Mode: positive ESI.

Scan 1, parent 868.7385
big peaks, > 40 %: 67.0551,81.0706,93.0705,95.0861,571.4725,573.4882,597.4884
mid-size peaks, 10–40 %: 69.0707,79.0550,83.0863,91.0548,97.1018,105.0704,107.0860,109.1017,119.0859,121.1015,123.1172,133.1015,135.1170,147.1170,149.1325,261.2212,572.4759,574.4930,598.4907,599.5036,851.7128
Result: [M+NH4]+ of TG 52:6, C55H94O6 (rule-based lipid annotation). Retention time: 735 s.
Assigned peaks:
  67.0551 = C5H7+
  69.0707 = C5H9+
  79.0550 = C6H7+
  81.0706 = C6H9+
  83.0863 = C6H11+
  91.0548 = C7H7+
  93.0705 = C7H9+
  95.0861 = C7H11+
  97.1018 = C7H13+
  105.0704 = C8H9+
  107.0860 = C8H11+
  109.1017 = C8H13+
  119.0859 = C9H11+
  121.1015 = C9H13+
  123.1172 = C9H15+
  133.1015 = C10H13+
  135.1170 = C10H15+
  147.1170 = C11H15+
  149.1325 = C11H17+
  261.2212 = C18H29O+
  571.4725 = C37H63O4+
  573.4882 = C37H65O4+
  597.4884 = C39H65O4+
  599.5036 = C39H67O4+
  851.7128 = C55H95O6+ (NH3 lost)

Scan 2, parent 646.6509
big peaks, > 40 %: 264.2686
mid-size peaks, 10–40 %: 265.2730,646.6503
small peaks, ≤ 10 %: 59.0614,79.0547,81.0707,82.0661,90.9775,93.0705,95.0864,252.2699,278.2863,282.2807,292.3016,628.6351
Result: Head-group and chain ions give ceramide: Cer 18:1;O2/25:0, C43H85NO3, [M+H-H2O]+. Retention time: 720 s.
Assigned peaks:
  82.0661 = C5H8N+
  95.0864 = C7H11+
  252.2699 = C17H34N+
  264.2686 = C18H34N+
  282.2807 = C18H36NO+
  646.6503 = C43H84NO2+ (precursor)

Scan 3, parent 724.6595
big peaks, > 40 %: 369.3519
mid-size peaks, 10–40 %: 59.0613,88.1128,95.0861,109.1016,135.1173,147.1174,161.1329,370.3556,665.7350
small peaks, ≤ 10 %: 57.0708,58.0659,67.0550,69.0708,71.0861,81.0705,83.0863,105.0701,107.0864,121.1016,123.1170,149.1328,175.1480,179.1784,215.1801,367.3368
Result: Composition C48H86NO3+; not identified further. Retention time: 753 s.
Assigned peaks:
  57.0708 = C4H9+
  81.0705 = C6H9+
  95.0861 = C7H11+
  109.1016 = C8H13+
  123.1170 = C9H15+
  135.1173 = C10H15+
  147.1174 = C11H15+
  149.1328 = C11H17+
  161.1329 = C12H17+
  175.1480 = C13H19+
  367.3368 = C27H43+
  369.3519 = C27H45+

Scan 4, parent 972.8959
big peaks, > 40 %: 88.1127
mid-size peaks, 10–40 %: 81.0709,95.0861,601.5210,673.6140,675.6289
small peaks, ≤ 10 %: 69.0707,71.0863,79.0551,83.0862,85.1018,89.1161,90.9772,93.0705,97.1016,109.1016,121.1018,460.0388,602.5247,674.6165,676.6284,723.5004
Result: Composition C62H118NO6+; not identified further. Likely class: Glycerolipids. Retention time: 834 s.
Assigned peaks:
  69.0707 = C5H9+
  81.0709 = C6H9+
  83.0862 = C6H11+
  95.0861 = C7H11+
  109.1016 = C8H13+
  601.5210 = C39H69O4+
  673.6140 = C44H81O4+
  675.6289 = C44H83O4+

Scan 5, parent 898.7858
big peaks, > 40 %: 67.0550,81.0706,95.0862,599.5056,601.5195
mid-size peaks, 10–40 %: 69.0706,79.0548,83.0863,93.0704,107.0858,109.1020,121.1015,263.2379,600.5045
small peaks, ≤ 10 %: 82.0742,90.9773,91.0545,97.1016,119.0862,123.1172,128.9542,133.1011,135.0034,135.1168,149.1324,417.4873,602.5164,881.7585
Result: Composition C57H104NO6+; not identified further. Likely class: Glycerolipids. Retention time: 913 s.
Assigned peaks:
  67.0550 = C5H7+
  69.0706 = C5H9+
  79.0548 = C6H7+
  81.0706 = C6H9+
  83.0863 = C6H11+
  91.0545 = C7H7+
  93.0704 = C7H9+
  95.0862 = C7H11+
  97.1016 = C7H13+
  107.0858 = C8H11+
  109.1020 = C8H13+
  119.0862 = C9H11+
  121.1015 = C9H13+
  123.1172 = C9H15+
  133.1011 = C10H13+
  135.1168 = C10H15+
  149.1324 = C11H17+
  263.2379 = C18H31O+
  599.5056 = C39H67O4+
  600.5045 = C38H66NO4+
  601.5195 = C39H69O4+
  602.5164 = C38H68NO4+
  881.7585 = C57H101O6+ (NH3 lost)

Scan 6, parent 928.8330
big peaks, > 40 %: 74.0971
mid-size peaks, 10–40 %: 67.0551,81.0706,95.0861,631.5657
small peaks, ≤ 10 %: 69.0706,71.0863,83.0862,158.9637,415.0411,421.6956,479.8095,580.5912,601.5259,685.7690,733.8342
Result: Composition C57H111NNaO6+; not identified further. This ion alone may not settle the call. Retention time: 822 s.
Assigned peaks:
  67.0551 = C5H7+
  69.0706 = C5H9+
  71.0863 = C5H11+
  74.0971 = C4H12N+
  81.0706 = C6H9+
  83.0862 = C6H11+
  95.0861 = C7H11+

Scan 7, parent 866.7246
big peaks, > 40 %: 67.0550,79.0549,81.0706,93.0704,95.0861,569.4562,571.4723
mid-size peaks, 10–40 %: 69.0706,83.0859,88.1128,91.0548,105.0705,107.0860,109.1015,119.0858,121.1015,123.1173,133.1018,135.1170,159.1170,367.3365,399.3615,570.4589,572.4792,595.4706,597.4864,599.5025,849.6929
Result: Composition C55H96NO6+; not identified further. Likely class: Glycerolipids. Retention time: 725 s.
Assigned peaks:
  67.0550 = C5H7+
  69.0706 = C5H9+
  79.0549 = C6H7+
  81.0706 = C6H9+
  83.0859 = C6H11+
  91.0548 = C7H7+
  93.0704 = C7H9+
  95.0861 = C7H11+
  105.0705 = C8H9+
  107.0860 = C8H11+
  109.1015 = C8H13+
  119.0858 = C9H11+
  121.1015 = C9H13+
  123.1173 = C9H15+
  133.1018 = C10H13+
  135.1170 = C10H15+
  159.1170 = C12H15+
  367.3365 = C27H43+
  399.3615 = C28H47O+
  569.4562 = C37H61O4+
  571.4723 = C37H63O4+
  572.4792 = C37H64O4+•
  595.4706 = C39H63O4+
  597.4864 = C39H65O4+
  599.5025 = C39H67O4+

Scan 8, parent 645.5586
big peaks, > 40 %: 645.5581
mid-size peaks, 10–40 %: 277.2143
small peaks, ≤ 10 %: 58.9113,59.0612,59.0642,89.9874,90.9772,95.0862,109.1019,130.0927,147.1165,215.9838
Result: Lipid CE 16:1 (C43H74O2, [M+Na]+); chains and positions are not fixed. This ion alone may not settle the call. Retention time: 791 s.
Assigned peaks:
  95.0862 = C7H11+
  109.1019 = C8H13+
  147.1165 = C11H15+
  277.2143 = C16H30NaO2+
  645.5581 = C43H74NaO2+ (precursor)

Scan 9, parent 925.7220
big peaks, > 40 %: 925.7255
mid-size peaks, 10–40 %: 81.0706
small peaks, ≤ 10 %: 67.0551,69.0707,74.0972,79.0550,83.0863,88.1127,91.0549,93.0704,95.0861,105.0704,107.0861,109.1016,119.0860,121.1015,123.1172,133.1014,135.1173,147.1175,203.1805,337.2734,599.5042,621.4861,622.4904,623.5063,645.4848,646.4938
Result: Ion formula probably C59H98NaO6+. Retention time: 746 s.
Assigned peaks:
  67.0551 = C5H7+
  69.0707 = C5H9+
  79.0550 = C6H7+
  81.0706 = C6H9+
  83.0863 = C6H11+
  91.0549 = C7H7+
  93.0704 = C7H9+
  95.0861 = C7H11+
  105.0704 = C8H9+
  107.0861 = C8H11+
  109.1016 = C8H13+
  119.0860 = C9H11+
  121.1015 = C9H13+
  123.1172 = C9H15+
  133.1014 = C10H13+
  135.1173 = C10H15+
  147.1175 = C11H15+
  203.1805 = C15H23+
  645.4848 = C41H66NaO4+
  646.4938 = C41H67NaO4+•
  925.7255 = C59H98NaO6+ (precursor)

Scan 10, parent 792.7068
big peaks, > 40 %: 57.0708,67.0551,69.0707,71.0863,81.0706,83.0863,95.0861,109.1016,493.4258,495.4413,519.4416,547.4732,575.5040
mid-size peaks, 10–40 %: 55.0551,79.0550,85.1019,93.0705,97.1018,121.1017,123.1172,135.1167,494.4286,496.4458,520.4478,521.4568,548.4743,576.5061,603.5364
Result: [M+NH4]+ of TG 46:2, C49H90O6 (rule-based lipid annotation). Only the total of carbons and double bonds is known. Retention time: 746 s.
Assigned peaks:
  55.0551 = C4H7+
  57.0708 = C4H9+
  67.0551 = C5H7+
  69.0707 = C5H9+
  71.0863 = C5H11+
  79.0550 = C6H7+
  81.0706 = C6H9+
  83.0863 = C6H11+
  85.1019 = C6H13+
  93.0705 = C7H9+
  95.0861 = C7H11+
  97.1018 = C7H13+
  109.1016 = C8H13+
  121.1017 = C9H13+
  123.1172 = C9H15+
  135.1167 = C10H15+
  493.4258 = C31H57O4+
  495.4413 = C31H59O4+
  519.4416 = C33H59O4+
  521.4568 = C33H61O4+
  547.4732 = C35H63O4+
  575.5040 = C37H67O4+
  603.5364 = C39H71O4+

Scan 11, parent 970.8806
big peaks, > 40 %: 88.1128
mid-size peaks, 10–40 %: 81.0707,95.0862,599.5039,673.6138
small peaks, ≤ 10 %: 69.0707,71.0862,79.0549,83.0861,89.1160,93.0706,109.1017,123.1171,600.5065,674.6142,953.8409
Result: Composition C62H116NO6+; not identified further. Retention time: 821 s.
Assigned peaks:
  81.0707 = C6H9+
  93.0706 = C7H9+
  95.0862 = C7H11+
  109.1017 = C8H13+
  599.5039 = C39H67O4+
  673.6138 = C44H81O4+

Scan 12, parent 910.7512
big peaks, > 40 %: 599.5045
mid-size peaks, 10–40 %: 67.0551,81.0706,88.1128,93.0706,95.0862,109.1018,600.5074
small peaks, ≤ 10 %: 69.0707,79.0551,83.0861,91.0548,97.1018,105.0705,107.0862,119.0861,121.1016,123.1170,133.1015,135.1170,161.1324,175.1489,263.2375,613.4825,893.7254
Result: Composition C57H100NO7+; not identified further. Retention time: 723 s.
Assigned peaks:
  67.0551 = C5H7+
  69.0707 = C5H9+
  79.0551 = C6H7+
  81.0706 = C6H9+
  83.0861 = C6H11+
  91.0548 = C7H7+
  93.0706 = C7H9+
  95.0862 = C7H11+
  105.0705 = C8H9+
  107.0862 = C8H11+
  109.1018 = C8H13+
  119.0861 = C9H11+
  121.1016 = C9H13+
  123.1170 = C9H15+
  133.1015 = C10H13+
  135.1170 = C10H15+
  599.5045 = C39H67O4+
  613.4825 = C39H65O5+

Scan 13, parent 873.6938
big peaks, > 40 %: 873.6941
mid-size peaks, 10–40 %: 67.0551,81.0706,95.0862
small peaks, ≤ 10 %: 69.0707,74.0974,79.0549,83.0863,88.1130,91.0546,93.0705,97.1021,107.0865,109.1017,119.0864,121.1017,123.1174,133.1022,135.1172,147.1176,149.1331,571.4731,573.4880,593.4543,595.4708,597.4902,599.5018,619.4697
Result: Ion formula probably C55H94NaO6+. Retention time: 736 s.
Assigned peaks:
  67.0551 = C5H7+
  69.0707 = C5H9+
  79.0549 = C6H7+
  81.0706 = C6H9+
  83.0863 = C6H11+
  91.0546 = C7H7+
  93.0705 = C7H9+
  95.0862 = C7H11+
  97.1021 = C7H13+
  107.0865 = C8H11+
  109.1017 = C8H13+
  119.0864 = C9H11+
  121.1017 = C9H13+
  123.1174 = C9H15+
  133.1022 = C10H13+
  135.1172 = C10H15+
  147.1176 = C11H15+
  149.1331 = C11H17+
  593.4543 = C37H62NaO4+
  619.4697 = C39H64NaO4+
  873.6941 = C55H94NaO6+ (precursor)

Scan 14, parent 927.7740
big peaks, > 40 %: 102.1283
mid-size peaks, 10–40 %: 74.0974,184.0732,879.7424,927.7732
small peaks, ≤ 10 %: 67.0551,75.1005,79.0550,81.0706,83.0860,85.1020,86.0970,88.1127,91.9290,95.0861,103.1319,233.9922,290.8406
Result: Composition C57H103N2O7+; not identified further. This ion alone may not settle the call. Retention time: 737 s.
Assigned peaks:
  74.0974 = C4H12N+
  81.0706 = C6H9+
  85.1020 = C6H13+
  88.1127 = C5H14N+
  95.0861 = C7H11+
  102.1283 = C6H16N+
  184.0732 = C9H12O4+•
  927.7732 = C57H103N2O7+ (precursor)

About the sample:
Species: Homo sapiens
Preparation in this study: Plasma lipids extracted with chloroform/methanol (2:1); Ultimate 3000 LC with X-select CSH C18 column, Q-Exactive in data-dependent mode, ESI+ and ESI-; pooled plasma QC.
Extract: chloroform/methanol (2:1)
Material: plasma
Project: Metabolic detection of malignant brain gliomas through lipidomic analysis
Keywords: Malignant brain gliomas, Lipidomics
Accession: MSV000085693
